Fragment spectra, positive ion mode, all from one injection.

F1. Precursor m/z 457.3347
pico m/z 81.0702, int. 16 "C6H9+"
pico m/z 95.0857, int. 21 "C7H11+"
pico m/z 107.0858, int. 20 "C8H11+"
pico m/z 109.1014, int. 25 "C8H13+"
pico m/z 119.0856, int. 19 "C9H11+"
pico m/z 121.1013, int. 20
pico m/z 135.1170, int. 19 "C10H15+"
pico m/z 261.1495, int. 55 "C16H21O3+"
pico m/z 439.3214, int. 20 "C29H43O3+ (loss of H2O)"
pico m/z 457.3347, int. 100 "C29H45O4+ (precursor)"
Call: Tentative composition C29H45O4+. Another ion of the same compound would help confirm this. Confidence 0.72. Elutes at 5.2 min.

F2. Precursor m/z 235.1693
pico m/z 95.0856, int. 4 "C7H11+"
pico m/z 107.0856, int. 4 "C8H11+"
pico m/z 119.0859, int. 7 "C9H11+"
pico m/z 121.1013, int. 11
pico m/z 133.1013, int. 10 "C10H13+"
pico m/z 147.1171, int. 12 "C11H15+ (loss of C4H8O2)"
pico m/z 161.1329, int. 13 "C12H17+ (loss of C3H6O2)"
pico m/z 179.1070, int. 24 "C11H15O2+ (loss of C4H8)"
pico m/z 189.1638, int. 5 "C14H21+ (loss of CH2O2)"
pico m/z 235.1695, int. 100 "C15H23O2+ (precursor)"
Call: The ion is C15H23O2+. Confidence 1.00. Elutes at 5.2 min.

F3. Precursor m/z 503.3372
pico m/z 95.0856, int. 40 "C7H11+"
pico m/z 107.0855, int. 46 "C8H11+"
pico m/z 109.1013, int. 45 "C8H13+"
pico m/z 121.1012, int. 40
pico m/z 161.0967, int. 53 "C11H13O+"
pico m/z 217.1593, int. 55 "C15H21O+"
pico m/z 251.1641, int. 73 "C15H23O3+"
pico m/z 287.2373, int. 49
pico m/z 467.3163, int. 45 "C30H43O4+ (loss of 2 H2O)"
pico m/z 485.3266, int. 100 "C30H45O5+ (loss of H2O)"
Call: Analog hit: a known compound | CC(=CCCC(CO)C1CCC2(C)C3=C(CCC12C)C1(C)CCC(=O)C(C)(C)C1CC3)C(=O)O | [M+H]+ | delta +31.9898 | +O2. 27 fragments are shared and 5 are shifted. Formula C30H46O6, [M+H]+. The formula is firmer than the structure. Elutes at 5.3 min.

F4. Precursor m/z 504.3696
pico m/z 109.1014, int. 46 "C8H13+"
pico m/z 121.1014, int. 40
pico m/z 145.1015, int. 52 "C11H13+"
pico m/z 201.1641, int. 69 "C15H21+"
pico m/z 219.1749, int. 57 "C15H23O+"
pico m/z 237.1853, int. 84 "C15H25O2+"
pico m/z 251.1644, int. 100 "C15H23O3+"
pico m/z 333.2065, int. 54 "C20H29O4+"
pico m/z 469.3333, int. 37 "C30H45O4+ (loss of H2O + NH3)"
pico m/z 487.3430, int. 91 "C30H47O5+ (loss of NH3)"
Call: C30H50NO5+; most likely C30H46O5 as [M+NH4]+. No structure assigned. Confidence 0.96. Elutes at 5.3 min.

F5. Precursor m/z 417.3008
pico m/z 95.0855, int. 15 "C7H11+"
pico m/z 109.1015, int. 13 "C8H13+"
pico m/z 119.0856, int. 24 "C9H11+"
pico m/z 133.1013, int. 15 "C10H13+"
pico m/z 141.0547, int. 100 "C7H9O3+"
pico m/z 147.1170, int. 38 "C11H15+"
pico m/z 161.1324, int. 15 "C12H17+"
pico m/z 197.1174, int. 70 "C11H17O3+"
pico m/z 203.1798, int. 66 "C15H23+"
pico m/z 399.2926, int. 23
Call: The ion is C26H41O4+. Confidence 0.99. Elutes at 5.3 min.

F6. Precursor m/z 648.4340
pico m/z 87.0445, int. 38 "C4H7O2+"
pico m/z 89.0600, int. 21 "C4H9O2+"
pico m/z 93.0701, int. 8 "C7H9+"
pico m/z 103.0391, int. 100 "C4H7O3+"
pico m/z 121.0648, int. 17 "C8H9O+"
pico m/z 131.0702, int. 21 "C6H11O3+"
pico m/z 133.0858, int. 9 "C6H13O3+"
pico m/z 135.0807, int. 8 "C9H11O+"
pico m/z 247.2061, int. 8 "C17H27O+"
pico m/z 291.2325, int. 30 "C19H31O2+"
Call: C33H62NO11+; most likely C33H58O11 as [M+NH4]+. No structure assigned. Confidence 0.95. Elutes at 5.4 min.
Structure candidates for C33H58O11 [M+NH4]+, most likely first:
  CCCCCCCCCc1ccc(OCCOCCOCCOCCOCCOCCOCCOCCOCC(=O)O)cc1 (in silico): 0.11
  CCC(C)CCC(CC)c1ccc(OCCOCCOCCOCCOCCOCCOCCOCCOCC(=O)O)cc1: 0.05
  something else: 0.84

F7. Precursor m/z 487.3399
pico m/z 135.0805, int. 26 "C9H11O+"
pico m/z 135.1169, int. 19 "C10H15+"
pico m/z 167.1069, int. 30 "C10H15O2+"
pico m/z 195.1017, int. 34 "C11H15O3+"
pico m/z 201.1639, int. 20 "C15H21+"
pico m/z 219.1747, int. 59 "C15H23O+"
pico m/z 237.1852, int. 38
pico m/z 251.1644, int. 100 "C15H23O3+"
pico m/z 469.3319, int. 18 "C30H45O4+ (loss of H2O)"
pico m/z 487.3425, int. 43 "C30H47O5+ (precursor)"
Call: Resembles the [M+H-H2O]+ spectrum of Asiatic Acid (CC1CCC2(C(=O)O)CCC3(C)C(=CCC4C5(C)CC(O)C(O)C(C)(CO)C5CCC43C)C2C1C, m/z 471.3469); the precursor differs by +O. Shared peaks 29, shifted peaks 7. That gives C30H47O5+. Most simply an extra oxygen (hydroxylated or oxidized form), position undetermined. Treat the relationship as a lead only. Elutes at 5.4 min.

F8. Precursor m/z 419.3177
pico m/z 95.0858, int. 19 "C7H11+"
pico m/z 107.0855, int. 17 "C8H11+"
pico m/z 109.1013, int. 24 "C8H13+"
pico m/z 121.1013, int. 17
pico m/z 123.1169, int. 67 "C9H15+"
pico m/z 135.1170, int. 31 "C10H15+"
pico m/z 141.0547, int. 100 "C7H9O3+"
pico m/z 149.1328, int. 75 "C11H17+"
pico m/z 197.1174, int. 58 "C11H17O3+"
pico m/z 205.1956, int. 68 "C15H25+"
Call: The ion is C26H43O4+. Confidence 0.99. Elutes at 5.4 min.

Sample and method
The study covers: Pseudomonas, Bacillus, Melon
Acquired on: Q Exactive
Study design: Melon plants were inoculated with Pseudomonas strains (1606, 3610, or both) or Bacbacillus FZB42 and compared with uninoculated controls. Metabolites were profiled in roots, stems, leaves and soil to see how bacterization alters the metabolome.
Treatment: Pseudomonas 1606
Material: soil
Data set: bacterized plants
Tags: Bacterized plants
Repository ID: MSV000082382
